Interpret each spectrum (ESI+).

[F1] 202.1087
{161.082, 100} C8H9N4+ (loss of C2H3N)
{202.109, 33} precursor
{120.056, 18} C6H6N3+ (loss of C4H6N2)
{179.093, 11}
{162.088, 8}
{134.071, 8} C7H8N3+ (loss of C3H4N2)
{163.098, 6} C8H11N4+ (loss of C2HN)
{93.045, 6} C5H5N2+
{135.067, 6} C6H7N4+ (loss of C4H5N)
{175.098, 5} C9H11N4+ (loss of HCN)
{122.071, 5} C6H8N3+ (loss of C4H4N2)
{95.061, 5} C5H7N2+
{136.087, 5} C7H10N3+ (loss of C3H2N2)
{79.030, 5} C4H3N2+
{121.064, 4}
{162.077, 4}
{162.103, 3}
{81.045, 3}
{119.061, 3}
{124.087, 3}
-> Composition C10H12N5+; not identified further. Confidence 0.99. RT 7.3 min.

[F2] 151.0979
{111.079, 100}
{151.098, 93} precursor
{110.072, 63} C5H8N3+ (loss of C2H3N)
{112.088, 31} C5H10N3+ (loss of C2HN)
{109.076, 20} C6H9N2+ (loss of CH2N2)
{111.091, 19} C6H11N2+ (loss of CN2)
{124.087, 18} C6H10N3+ (loss of HCN)
{136.087, 12}
{134.071, 12} C7H8N3+ (loss of NH3)
{83.061, 12} C4H7N2+ (loss of C3H4N2)
{95.061, 10} C5H7N2+ (loss of C2H4N2)
{97.076, 9} C5H9N2+ (loss of C2H2N2)
{88.005, 7}
{135.091, 7}
{122.071, 7} C6H8N3+ (loss of CH3N)
{85.077, 6} C4H9N2+ (loss of C3H2N2)
{84.056, 5} C3H6N3+ (loss of C4H5N)
{82.066, 4} C5H8N+ (loss of C2H3N3)
{107.061, 4} C6H7N2+ (loss of CH4N2)
{93.045, 4}
{94.066, 3}
{111.056, 3}
-> Composition C7H11N4+; not identified further. Confidence 0.99. RT 7.4 min.

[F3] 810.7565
{537.488, 100} C34H65O4+
{551.505, 63} C35H67O4+
{95.086, 59} C7H11+
{117.091, 50} C6H13O2+
{538.490, 46}
{109.101, 40} C8H13+
{81.070, 40} C6H9+
{83.086, 30} C6H11+
{523.473, 28} C33H63O4+
{115.077, 24}
{552.506, 24}
{85.102, 24} C6H13+
{175.133, 23} C9H19O3+
{565.518, 22} C36H69O4+
{87.045, 22}
{123.117, 21} C9H15+
{101.061, 16}
{97.102, 15} C7H13+
{89.061, 12}
{99.082, 12} C6H11O+
{309.282, 12}
{509.466, 11}
-> Level 3: TG 47:0 | C50H96O6 | [M+NH4]+. RT 7.4 min.

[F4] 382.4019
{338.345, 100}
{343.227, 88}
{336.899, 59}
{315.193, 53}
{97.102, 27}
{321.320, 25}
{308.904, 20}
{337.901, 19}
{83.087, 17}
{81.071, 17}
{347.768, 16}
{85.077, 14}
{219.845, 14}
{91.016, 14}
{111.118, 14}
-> Unknown. RT 7.4 min.

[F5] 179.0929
{137.082, 100} C6H9N4+ (loss of C2H2O)
{95.061, 24} C5H7N2+ (loss of C3H4N2O)
{179.093, 24} precursor
{136.087, 21} C7H10N3+ (loss of HNCO)
{138.102, 21}
{110.072, 20} C5H8N3+ (loss of C3H3NO)
{116.972, 16}
{97.076, 13} C5H9N2+ (loss of C3H2N2O)
{112.087, 12} C5H10N3+ (loss of C3HNO)
{139.098, 12}
{122.071, 10} C6H8N3+ (loss of C2H3NO)
{162.102, 10}
{96.056, 9} C4H6N3+ (loss of C4H5NO)
{161.082, 9} C8H9N4+ (loss of H2O)
{138.086, 8}
{111.092, 8} C6H11N2+ (loss of C2N2O)
{138.067, 7} C6H8N3O+ (loss of C2H3N)
{139.061, 7} C5H7N4O+ (loss of C3H4)
{155.975, 7}
{120.056, 7} C6H6N3+ (loss of C2H5NO)
{81.045, 7} C4H5N2+ (loss of C4H6N2O)
{137.105, 6}
-> Composition C8H11N4O+; not identified further. Confidence 0.96. RT 7.4 min.

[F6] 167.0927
{125.082, 100} C5H9N4+ (loss of C2H2O)
{124.087, 14} C6H10N3+ (loss of HNCO)
{167.092, 14} precursor
{150.103, 6}
{109.076, 6} C6H9N2+ (loss of CH2N2O)
{126.086, 5}
{111.092, 4}
{126.103, 3}
-> Likely formula C7H10N4O ([M+H]+, ion C7H11N4O+). Likely class: Organonitrogen compounds. Confidence 0.95. RT 7.4 min.
Candidates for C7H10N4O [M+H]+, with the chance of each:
CC(=O)Nc1nc(C)nc(C)n1 (in silico) 0.06
CC(=O)Nc1nnc(C)c(C)n1 (in silico) 0.05
N-[6-(methylamino)pyrimidin-4-yl]acetamide, CNc1cc(NC(C)=O)ncn1 0.04
something else 0.85

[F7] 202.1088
{161.082, 100} C8H9N4+ (loss of C2H3N)
{202.109, 31} precursor
{120.056, 19} C6H6N3+ (loss of C4H6N2)
{179.093, 11}
{162.087, 9}
{134.071, 8} C7H8N3+ (loss of C3H4N2)
{135.067, 7} C6H7N4+ (loss of C4H5N)
{93.045, 7} C5H5N2+
{163.098, 7} C8H11N4+ (loss of C2HN)
{79.030, 6} C4H3N2+
{175.098, 6} C9H11N4+ (loss of HCN)
{136.087, 5} C7H10N3+ (loss of C3H2N2)
{122.072, 5} C6H8N3+ (loss of C4H4N2)
{121.064, 5}
{95.061, 5} C5H7N2+
{124.087, 4} C6H10N3+ (loss of C4H2N2)
{162.103, 4}
{81.045, 3}
{162.077, 3}
{137.082, 3}
{119.061, 3}
-> Composition C10H12N5+; not identified further. Confidence 0.99. RT 7.4 min.

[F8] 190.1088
{149.082, 100} C7H9N4+ (loss of C2H3N)
{190.109, 34} precursor
{148.087, 34} C8H10N3+ (loss of CH2N2)
{107.061, 22} C6H7N2+ (loss of C3H5N3)
{110.072, 17} C5H8N3+ (loss of C4H4N2)
{108.056, 15} C5H6N3+ (loss of C4H6N2)
{124.087, 14} C6H10N3+ (loss of C3H2N2)
{80.050, 12} C5H6N+
{150.089, 12}
{173.082, 12} C9H9N4+ (loss of NH3)
{122.072, 11} C6H8N3+ (loss of C3H4N2)
{109.076, 11} C6H9N2+ (loss of C3H3N3)
{163.098, 11} C8H11N4+ (loss of HCN)
{151.097, 10} C7H11N4+ (loss of C2HN)
{150.102, 9} C8H12N3+ (loss of CN2)
{111.080, 8}
{175.098, 7}
{167.007, 6}
{104.009, 5}
{81.045, 5} C4H5N2+
{136.087, 5} C7H10N3+ (loss of C2H2N2)
{133.076, 5}
-> Composition C9H12N5+; not identified further. Confidence 0.97. RT 7.4 min.

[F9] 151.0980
{111.079, 100}
{151.098, 93} precursor
{110.072, 62} C5H8N3+ (loss of C2H3N)
{112.088, 29} C5H10N3+ (loss of C2HN)
{109.076, 21} C6H9N2+ (loss of CH2N2)
{124.087, 18} C6H10N3+ (loss of HCN)
{111.091, 18} C6H11N2+ (loss of CN2)
{134.071, 12} C7H8N3+ (loss of NH3)
{83.061, 11} C4H7N2+ (loss of C3H4N2)
{136.087, 11}
{95.061, 10} C5H7N2+ (loss of C2H4N2)
{97.076, 9} C5H9N2+ (loss of C2H2N2)
{135.092, 7}
{122.071, 7} C6H8N3+ (loss of CH3N)
{88.005, 6}
{85.077, 5} C4H9N2+ (loss of C3H2N2)
{84.056, 5} C3H6N3+ (loss of C4H5N)
{82.066, 4} C5H8N+ (loss of C2H3N3)
{107.061, 4} C6H7N2+ (loss of CH4N2)
{93.045, 4}
{94.066, 4}
{111.056, 4}
-> Composition C7H11N4+; not identified further. Confidence 0.99. RT 7.5 min.

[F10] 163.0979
{163.098, 100} precursor
{122.071, 98} C6H8N3+ (loss of C2H3N)
{136.087, 37} C7H10N3+ (loss of HCN)
{81.045, 37} C4H5N2+ (loss of C4H6N2)
{123.079, 31} C6H9N3+•
{82.053, 29}
{95.061, 15} C5H7N2+ (loss of C3H4N2)
{83.061, 12} C4H7N2+ (loss of C4H4N2)
{97.076, 11} C5H9N2+ (loss of C3H2N2)
{140.082, 11}
{124.087, 10} C6H10N3+ (loss of C2HN)
{121.076, 9} C7H9N2+ (loss of CH2N2)
{148.087, 8}
{123.067, 8} C5H7N4+ (loss of C3H4)
{121.064, 7}
{146.071, 6} C8H8N3+ (loss of NH3)
{123.092, 5} C7H11N2+ (loss of CN2)
{107.061, 5} C6H7N2+ (loss of C2H4N2)
{120.056, 5} C6H6N3+ (loss of C2H5N)
{105.034, 5}
{80.037, 4}
{98.072, 4} C4H8N3+ (loss of C4H3N)
-> Composition C8H11N4+; not identified further. Confidence 1.00. RT 7.5 min.

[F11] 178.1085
{137.082, 100} C6H9N4+ (loss of C2H3N)
{136.087, 39} C7H10N3+ (loss of CH2N2)
{178.109, 32} precursor
{110.072, 28} C5H8N3+ (loss of C3H4N2)
{95.061, 27} C5H7N2+ (loss of C3H5N3)
{138.102, 13} C7H12N3+ (loss of CN2)
{161.082, 11} C8H9N4+ (loss of NH3)
{162.102, 9}
{122.071, 9} C6H8N3+ (loss of C2H4N2)
{112.087, 9} C5H10N3+ (loss of C3H2N2)
{97.076, 8} C5H9N2+ (loss of C3H3N3)
{96.056, 8} C4H6N3+ (loss of C4H6N2)
{120.056, 8} C6H6N3+ (loss of C2H6N2)
{111.092, 7} C6H11N2+ (loss of C2HN3)
{109.076, 7} C6H9N2+ (loss of C2H3N3)
{81.045, 6} C4H5N2+ (loss of C4H7N3)
{111.080, 6}
{119.049, 5}
{83.061, 5} C4H7N2+ (loss of C4H5N3)
{155.974, 5}
{134.071, 5} C7H8N3+ (loss of CH4N2)
{138.066, 4}
-> Composition C8H12N5+; not identified further. Confidence 1.00. RT 7.5 min.

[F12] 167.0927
{125.082, 100} C5H9N4+ (loss of C2H2O)
{167.092, 15} precursor
{124.087, 12} C6H10N3+ (loss of HNCO)
{150.103, 6}
{126.086, 6}
{109.076, 5} C6H9N2+ (loss of CH2N2O)
-> Composition C7H11N4O+; not identified further. Confidence 0.98. RT 7.5 min.

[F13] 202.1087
{161.082, 100} C8H9N4+ (loss of C2H3N)
{202.109, 32} precursor
{120.056, 18} C6H6N3+ (loss of C4H6N2)
{179.093, 10}
{162.088, 9}
{134.072, 8} C7H8N3+ (loss of C3H4N2)
{135.067, 7} C6H7N4+ (loss of C4H5N)
{93.045, 7} C5H5N2+
{136.087, 7} C7H10N3+ (loss of C3H2N2)
{175.098, 6} C9H11N4+ (loss of HCN)
{163.097, 5} C8H11N4+ (loss of C2HN)
{79.030, 5} C4H3N2+
{162.077, 5} C7H8N5+ (loss of C3H4)
{121.064, 4}
{122.072, 4}
{95.061, 3}
{119.061, 3}
{149.082, 3}
-> Composition C10H12N5+; not identified further. Confidence 0.99. RT 7.5 min.

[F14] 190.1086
{149.082, 100} C7H9N4+ (loss of C2H3N)
{190.109, 39} precursor
{148.087, 26} C8H10N3+ (loss of CH2N2)
{107.061, 19} C6H7N2+ (loss of C3H5N3)
{110.072, 19} C5H8N3+ (loss of C4H4N2)
{108.056, 16} C5H6N3+ (loss of C4H6N2)
{150.089, 15}
{124.087, 15} C6H10N3+ (loss of C3H2N2)
{173.082, 13} C9H9N4+ (loss of NH3)
{80.050, 12} C5H6N+
{122.071, 11} C6H8N3+ (loss of C3H4N2)
{111.080, 11}
{150.102, 10} C8H12N3+ (loss of CN2)
{163.098, 10} C8H11N4+ (loss of HCN)
{109.076, 9} C6H9N2+ (loss of C3H3N3)
{151.097, 9} C7H11N4+ (loss of C2HN)
{175.098, 7}
{133.076, 5}
{83.061, 5} C4H7N2+
{134.071, 5} C7H8N3+ (loss of C2H4N2)
{136.087, 5} C7H10N3+ (loss of C2H2N2)
{81.045, 4} C4H5N2+
-> Composition C9H12N5+; not identified further. Confidence 0.97. RT 7.6 min.

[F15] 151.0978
{111.079, 100}
{151.098, 89} precursor
{110.072, 56} C5H8N3+ (loss of C2H3N)
{112.088, 27} C5H10N3+ (loss of C2HN)
{109.076, 20} C6H9N2+ (loss of CH2N2)
{124.087, 18} C6H10N3+ (loss of HCN)
{111.091, 17} C6H11N2+ (loss of CN2)
{134.071, 11} C7H8N3+ (loss of NH3)
{136.087, 11}
{83.061, 10} C4H7N2+ (loss of C3H4N2)
{95.061, 9} C5H7N2+ (loss of C2H4N2)
{97.076, 8} C5H9N2+ (loss of C2H2N2)
{122.071, 7} C6H8N3+ (loss of CH3N)
{88.005, 6}
{135.092, 6}
{84.056, 5} C3H6N3+ (loss of C4H5N)
{85.077, 5} C4H9N2+ (loss of C3H2N2)
{82.066, 4} C5H8N+ (loss of C2H3N3)
{93.045, 4} C5H5N2+ (loss of C2H6N2)
{107.061, 4}
{111.056, 4}
-> Composition C7H11N4+; not identified further. Confidence 0.99. RT 7.6 min.

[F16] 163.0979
{163.098, 100} precursor
{122.071, 89} C6H8N3+ (loss of C2H3N)
{81.045, 34} C4H5N2+ (loss of C4H6N2)
{136.087, 33} C7H10N3+ (loss of HCN)
{123.079, 30} C6H9N3+•
{82.053, 26}
{95.061, 15} C5H7N2+ (loss of C3H4N2)
{83.061, 14} C4H7N2+ (loss of C4H4N2)
{97.076, 12} C5H9N2+ (loss of C3H2N2)
{124.087, 11} C6H10N3+ (loss of C2HN)
{121.076, 10} C7H9N2+ (loss of CH2N2)
{140.082, 10}
{148.087, 9}
{123.067, 8} C5H7N4+ (loss of C3H4)
{123.092, 6} C7H11N2+ (loss of CN2)
{146.071, 6} C8H8N3+ (loss of NH3)
{121.064, 6}
{107.061, 6} C6H7N2+ (loss of C2H4N2)
{120.056, 5} C6H6N3+ (loss of C2H5N)
{109.076, 5} C6H9N2+ (loss of C2H2N2)
{98.072, 5} C4H8N3+ (loss of C4H3N)
{110.072, 3}
-> Composition C8H11N4+; not identified further. Confidence 1.00. RT 7.6 min.

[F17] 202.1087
{161.082, 100} C8H9N4+ (loss of C2H3N)
{202.109, 30} precursor
{120.056, 18} C6H6N3+ (loss of C4H6N2)
{179.093, 12}
{134.071, 9} C7H8N3+ (loss of C3H4N2)
{162.088, 8}
{135.067, 8} C6H7N4+ (loss of C4H5N)
{93.045, 7} C5H5N2+
{136.087, 7} C7H10N3+ (loss of C3H2N2)
{175.098, 6} C9H11N4+ (loss of HCN)
{121.064, 6}
{162.077, 5} C7H8N5+ (loss of C3H4)
{122.072, 5} C6H8N3+ (loss of C4H4N2)
{79.030, 5} C4H3N2+
{163.098, 5} C8H11N4+ (loss of C2HN)
{95.061, 4} C5H7N2+
{119.061, 4}
{124.087, 3}
{137.082, 3}
{107.061, 3}
-> Composition C10H12N5+; not identified further. Confidence 0.99. RT 7.6 min.

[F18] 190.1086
{149.082, 100} C7H9N4+ (loss of C2H3N)
{190.109, 39} precursor
{148.087, 29} C8H10N3+ (loss of CH2N2)
{110.072, 20} C5H8N3+ (loss of C4H4N2)
{107.061, 19} C6H7N2+ (loss of C3H5N3)
{124.087, 16} C6H10N3+ (loss of C3H2N2)
{108.056, 16} C5H6N3+ (loss of C4H6N2)
{150.089, 15}
{80.050, 13} C5H6N+
{173.082, 12} C9H9N4+ (loss of NH3)
{111.079, 12}
{151.098, 12} C7H11N4+ (loss of C2HN)
{150.103, 11} C8H12N3+ (loss of CN2)
{122.071, 11} C6H8N3+ (loss of C3H4N2)
{109.076, 11} C6H9N2+ (loss of C3H3N3)
{163.097, 9} C8H11N4+ (loss of HCN)
{175.098, 8}
{81.045, 6} C4H5N2+
{95.061, 5} C5H7N2+ (loss of C4H5N3)
{112.087, 5} C5H10N3+ (loss of C4H2N2)
{83.061, 5} C4H7N2+
{134.071, 5} C7H8N3+ (loss of C2H4N2)
-> Composition C9H12N5+; not identified further. Confidence 0.97. RT 7.6 min.

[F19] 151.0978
{111.079, 100}
{151.098, 87} precursor
{110.072, 59} C5H8N3+ (loss of C2H3N)
{112.088, 29} C5H10N3+ (loss of C2HN)
{109.076, 20} C6H9N2+ (loss of CH2N2)
{111.091, 18} C6H11N2+ (loss of CN2)
{124.087, 18} C6H10N3+ (loss of HCN)
{136.087, 12}
{134.071, 11} C7H8N3+ (loss of NH3)
{83.061, 10} C4H7N2+ (loss of C3H4N2)
{95.061, 9} C5H7N2+ (loss of C2H4N2)
{97.076, 8} C5H9N2+ (loss of C2H2N2)
{88.005, 8}
{122.071, 6} C6H8N3+ (loss of CH3N)
{135.092, 6}
{85.077, 5} C4H9N2+ (loss of C3H2N2)
{107.061, 4} C6H7N2+ (loss of CH4N2)
{82.066, 4} C5H8N+ (loss of C2H3N3)
{111.056, 4}
{93.045, 4}
{84.056, 4}
{97.010, 3}
-> Composition C7H11N4+; not identified further. Confidence 0.99. RT 7.7 min.

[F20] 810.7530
{537.487, 100} C34H65O4+
{95.086, 57} C7H11+
{551.503, 52} C35H67O4+
{538.489, 43}
{81.070, 36} C6H9+
{117.093, 35}
{109.102, 35} C8H13+
{83.086, 33} C6H11+
{85.102, 26} C6H13+
{523.469, 25}
{552.510, 24}
{565.519, 24} C36H69O4+
{87.046, 21}
{97.103, 20}
{115.077, 19}
{175.135, 19} C12H17N+•
{123.118, 17}
{309.284, 15}
{89.061, 14}
{99.082, 13}
{81.032, 12}
{239.240, 11}
-> triacylglycerol; TG 47:0; C50H96O6; [M+NH4]+. RT 7.7 min.

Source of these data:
Source given for the study: environmental samples
MS platform: Q Exactive
Study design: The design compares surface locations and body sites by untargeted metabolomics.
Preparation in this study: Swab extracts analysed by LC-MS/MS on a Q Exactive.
Material: car surface swab
Title: MS Human habitat Group 3
